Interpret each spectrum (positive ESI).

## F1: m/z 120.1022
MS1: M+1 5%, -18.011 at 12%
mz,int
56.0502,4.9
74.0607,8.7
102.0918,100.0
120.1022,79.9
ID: Composition C5H14NO2+; not identified further. Confidence 1.00. Retention 10.3 min. Collision energy 30.
Annotated peaks: 120.1022: precursor; 102.0918: C5H12NO+; 74.0607: C3H8NO+; 56.0502: C3H6N+
Possible structures for C5H13NO2 [M+H]+ (probability): 1-hydroxy-2-(trimethylazaniumyl)ethanolate, C[N+](C)(C)CC([O-])O (47%); none of these (53%)

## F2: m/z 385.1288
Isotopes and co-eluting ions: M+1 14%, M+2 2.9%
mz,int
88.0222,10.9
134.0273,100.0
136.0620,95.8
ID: Level 2: S-adenosylhomocysteine | C14H20N6O5S | [M+H]+ | n1cnc(N)c2ncn(C3OC(CSCCC(N)C(=O)O)C(O)C3O)c12. Retention 10.3 min. Collision energy 30.
Annotated peaks: 136.0620: C5H6N5+ protonated adenine; 134.0273: C4H8NO2S+; 88.0222: C3H6NS+

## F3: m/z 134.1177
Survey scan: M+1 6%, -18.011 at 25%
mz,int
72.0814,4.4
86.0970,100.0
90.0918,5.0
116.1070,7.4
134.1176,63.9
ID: Composition C6H16NO2+; not identified further. Class: Organonitrogen compounds. Confidence 1.00. Retention 10.3 min. Collision energy 30.
Annotated peaks: 134.1176: precursor; 116.1070: C6H14NO+; 90.0918: C4H12NO+; 86.0970: C5H12N+; 72.0814: C4H10N+

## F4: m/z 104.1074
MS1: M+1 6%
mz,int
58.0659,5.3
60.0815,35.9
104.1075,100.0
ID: C5H14NO, seen as [M]+; assigned to Choline, C[N+](C)(C)CCO. Class: Organonitrogen compounds. Confidence 0.93. Retention 10.3 min. Collision energy 30.
Annotated peaks: 104.1075: precursor; 60.0815: C3H10N+ protonated trimethylamine; 58.0659: C3H8N+ dimethyliminium
Possible structures for C5H14NO [M]+ (probability): Choline, C[N+](C)(C)CCO (93%); none of these (7%)

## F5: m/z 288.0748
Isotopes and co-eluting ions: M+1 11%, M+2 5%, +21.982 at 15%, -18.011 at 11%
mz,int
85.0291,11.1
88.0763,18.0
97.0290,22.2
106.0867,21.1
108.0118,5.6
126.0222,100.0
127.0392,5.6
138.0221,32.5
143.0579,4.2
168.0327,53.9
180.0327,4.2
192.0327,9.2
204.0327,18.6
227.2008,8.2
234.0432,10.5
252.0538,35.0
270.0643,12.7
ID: Likely formula C8H17NO8S ([M+H]+, ion C8H18NO8S+). Confidence 0.97. Retention 10.3 min. Collision energy 30.
Annotated peaks: 270.0643: C8H16NO7S+; 252.0538: C8H14NO6S+; 234.0432: C8H12NO5S+; 204.0327: C7H10NO4S+; 192.0327: C6H10NO4S+; 180.0327: C5H10NO4S+; 168.0327: C4H10NO4S+; 138.0221: C3H8NO3S+; 127.0392: C6H7O3+; 126.0222: C2H8NO3S+; 108.0118: C2H6NO2S+; 106.0867: C4H12NO2+; 97.0290: C5H5O2+; 88.0763: C4H10NO+; 85.0291: C4H5O2+
Possible structures for C8H17NO8S [M+H]+ (probability): O=C(CNCCS(=O)(=O)O)C(O)C(O)C(O)CO (24%); O=CC(NCCS(=O)(=O)O)C(O)C(O)C(O)CO (in silico) (12%); none of these (64%)

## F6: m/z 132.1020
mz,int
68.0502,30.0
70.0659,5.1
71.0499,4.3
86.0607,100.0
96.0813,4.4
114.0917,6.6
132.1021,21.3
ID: Likely formula C6H13NO2 ([M+H]+, ion C6H14NO2+). Confidence 0.94. Retention 10.3 min. Collision energy 30.
Annotated peaks: 132.1021: precursor; 114.0917: C6H12NO+; 96.0813: C6H10N+; 86.0607: C4H8NO+; 71.0499: C4H7O+; 70.0659: C4H8N+; 68.0502: C4H6N+
Possible structures for C6H13NO2 [M+H]+ (probability): 2-(2-hydroxyethyl)pyrrolidin-3-ol, OCCC1NCCC1O (24%); 4-(2-hydroxyethylamino)but-2-en-1-ol, OCC=CCNCCO (5%); Aminocaproic acid, NCCCCCC(=O)O (5%); 5-(2-hydroxyethyl)pyrrolidin-3-ol, OCCC1CC(O)CN1 (4%); none of these (62%)

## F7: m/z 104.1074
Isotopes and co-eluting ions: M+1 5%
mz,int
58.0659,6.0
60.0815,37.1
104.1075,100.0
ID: C5H14NO, seen as [M]+; assigned to Choline, C[N+](C)(C)CCO. Class: Organonitrogen compounds. Confidence 0.93. Retention 10.2 min. Collision energy 30.
Annotated peaks: 104.1075: precursor; 60.0815: C3H10N+ protonated trimethylamine; 58.0659: C3H8N+ dimethyliminium
Possible structures for C5H14NO [M]+ (probability): Choline, C[N+](C)(C)CCO (93%); none of these (7%)

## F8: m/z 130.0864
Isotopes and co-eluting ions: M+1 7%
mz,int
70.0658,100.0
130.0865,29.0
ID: Composition C6H12NO2+; not identified further. Confidence 1.00. Retention 10.3 min. Collision energy 30.
Annotated peaks: 130.0865: precursor; 70.0658: C4H8N+
Possible structures for C6H11NO2 [M+H]+ (probability): O=C(O)CC1CCCN1 (11%); none of these (89%)

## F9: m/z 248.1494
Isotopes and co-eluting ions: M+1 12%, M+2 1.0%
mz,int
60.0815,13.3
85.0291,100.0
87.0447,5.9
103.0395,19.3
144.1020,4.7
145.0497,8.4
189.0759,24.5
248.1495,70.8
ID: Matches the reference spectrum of CAR 4:0;O: C11H21NO5, ion [M+H]+. (acylcarnitine). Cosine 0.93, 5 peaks. Retention 10.3 min. Collision energy 30.
Annotated peaks: 248.1495: precursor; 189.0759: C8H13O5+; 144.1020: C7H14NO2+; 103.0395: C4H7O3+; 85.0291: C4H5O2+; 60.0815: C3H10N+

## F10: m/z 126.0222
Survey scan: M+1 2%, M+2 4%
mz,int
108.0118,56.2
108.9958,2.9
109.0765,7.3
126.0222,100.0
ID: C2H7NO3S, seen as [M+H]+; assigned to Taurine, NCCS(=O)(=O)O. Class: Organic sulfonic acids and derivatives. Confidence 0.94. Retention 10.3 min. Collision energy 30.
Annotated peaks: 126.0222: precursor; 108.9958: C2H5O3S+; 108.0118: C2H6NO2S+
Possible structures for C2H7NO3S [M+H]+ (probability): Taurine, NCCS(=O)(=O)O (94%); none of these (6%)

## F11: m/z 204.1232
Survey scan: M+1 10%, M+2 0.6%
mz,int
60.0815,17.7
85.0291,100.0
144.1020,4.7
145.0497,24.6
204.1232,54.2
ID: Composition C9H18NO4+; not identified further. Class: Carboxylic acids and derivatives. Confidence 1.00. Retention 10.3 min. Collision energy 30.
Annotated peaks: 204.1232: precursor; 145.0497: C6H9O4+; 144.1020: C7H14NO2+; 85.0291: C4H5O2+; 60.0815: C3H10N+

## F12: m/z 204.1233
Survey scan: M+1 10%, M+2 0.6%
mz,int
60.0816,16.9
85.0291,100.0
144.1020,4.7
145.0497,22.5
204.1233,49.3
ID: Composition C9H18NO4+; not identified further. Class: Carboxylic acids and derivatives. Confidence 1.00. Retention 10.2 min. Collision energy 30.
Annotated peaks: 204.1233: precursor; 145.0497: C6H9O4+; 144.1020: C7H14NO2+; 85.0291: C4H5O2+; 60.0816: C3H10N+

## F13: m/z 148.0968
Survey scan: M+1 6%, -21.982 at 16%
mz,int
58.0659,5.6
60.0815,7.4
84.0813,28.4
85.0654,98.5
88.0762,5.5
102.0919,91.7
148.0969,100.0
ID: Composition C6H14NO3+; not identified further. Class: Carboxylic acids and derivatives. Confidence 1.00. Retention 10.2 min. Collision energy 30.
Annotated peaks: 148.0969: precursor; 102.0919: C5H12NO+; 88.0762: C4H10NO+; 85.0654: C5H9O+; 84.0813: C5H10N+; 60.0815: C3H10N+; 58.0659: C3H8N+

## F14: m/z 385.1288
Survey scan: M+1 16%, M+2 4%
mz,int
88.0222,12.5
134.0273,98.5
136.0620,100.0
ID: Level 2: S-adenosylhomocysteine | C14H20N6O5S | [M+H]+ | Nc1ncnc2c1ncn2C1OC(CSCCC(N)C(=O)O)C(O)C1O. (Nucleosides, nucleotides, and analogues / 5-deoxyribonucleosides). Retention 10.3 min. Collision energy 30.
Annotated peaks: 136.0620: C5H6N5+ protonated adenine; 134.0273: C4H8NO2S+; 88.0222: C3H6NS+

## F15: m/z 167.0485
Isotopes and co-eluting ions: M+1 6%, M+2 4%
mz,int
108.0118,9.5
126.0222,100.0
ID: Composition C4H11N2O3S+; not identified further. Confidence 0.95. Retention 10.2 min. Collision energy 30.
Annotated peaks: 126.0222: C2H8NO3S+; 108.0118: C2H6NO2S+

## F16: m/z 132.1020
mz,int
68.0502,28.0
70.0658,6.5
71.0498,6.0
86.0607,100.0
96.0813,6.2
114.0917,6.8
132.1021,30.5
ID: Likely formula C6H13NO2 ([M+H]+, ion C6H14NO2+). Confidence 0.94. Retention 10.2 min. Collision energy 30.
Annotated peaks: 132.1021: precursor; 114.0917: C6H12NO+; 96.0813: C6H10N+; 86.0607: C4H8NO+; 71.0498: C4H7O+; 70.0658: C4H8N+; 68.0502: C4H6N+
Possible structures for C6H13NO2 [M+H]+ (probability): 4-(2-hydroxyethylamino)but-2-en-1-ol, OCC=CCNCCO (11%); Leucine, CC(C)CC(N)C(=O)O (4%); Aminocaproic acid, NCCCCCC(=O)O (3%); none of these (82%)

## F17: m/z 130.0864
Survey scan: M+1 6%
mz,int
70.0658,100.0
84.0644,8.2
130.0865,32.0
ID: Composition C6H12NO2+; not identified further. Confidence 0.98. Retention 10.3 min. Collision energy 30.
Annotated peaks: 130.0865: precursor; 70.0658: C4H8N+
Possible structures for C6H11NO2 [M+H]+ (probability): O=C(O)CC1CCCN1 (22%); Methyl D-prolinate, COC(=O)C1CCCN1 (7%); none of these (71%)

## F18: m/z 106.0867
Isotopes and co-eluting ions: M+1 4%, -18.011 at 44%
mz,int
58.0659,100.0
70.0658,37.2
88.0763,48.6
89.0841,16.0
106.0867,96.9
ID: Likely formula C4H11NO2 ([M+H]+, ion C4H12NO2+). Confidence 0.99. Retention 10.2 min. Collision energy 30.
Annotated peaks: 106.0867: precursor; 88.0763: C4H10NO+; 70.0658: C4H8N+; 58.0659: C3H8N+
Possible structures for C4H11NO2 [M+H]+ (probability): Diethanolamine, OCCNCCO (39%); none of these (61%)

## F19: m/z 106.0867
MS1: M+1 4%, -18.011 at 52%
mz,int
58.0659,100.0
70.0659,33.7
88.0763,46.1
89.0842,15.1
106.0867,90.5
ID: Likely formula C4H11NO2 ([M+H]+, ion C4H12NO2+). Confidence 0.99. Retention 10.3 min. Collision energy 30.
Annotated peaks: 106.0867: precursor; 88.0763: C4H10NO+; 70.0659: C4H8N+; 58.0659: C3H8N+
Possible structures for C4H11NO2 [M+H]+ (probability): Diethanolamine, OCCNCCO (39%); none of these (61%)

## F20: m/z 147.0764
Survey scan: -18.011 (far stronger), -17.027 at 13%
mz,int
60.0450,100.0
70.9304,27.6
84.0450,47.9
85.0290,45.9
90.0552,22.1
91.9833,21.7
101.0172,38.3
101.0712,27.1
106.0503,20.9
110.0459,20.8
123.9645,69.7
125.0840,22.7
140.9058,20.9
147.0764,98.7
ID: Composition C5H11N2O3+; not identified further. Confidence 0.99. Retention 10.3 min. Collision energy 30.
Annotated peaks: 147.0764: precursor; 106.0503: C3H8NO3+; 101.0712: C4H9N2O+; 90.0552: C3H8NO2+; 85.0290: C4H5O2+; 84.0450: C4H6NO+; 60.0450: C2H6NO+

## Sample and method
Source: Mus musculus
Instrument: Thermo Q Exactive HF-X Orbitrap
This injection: treatment: fed (control); genotype: wild type; material: Liver; extract: acetonitrile/methanol/water 4/4/2; method: HILIC positive mode
Project: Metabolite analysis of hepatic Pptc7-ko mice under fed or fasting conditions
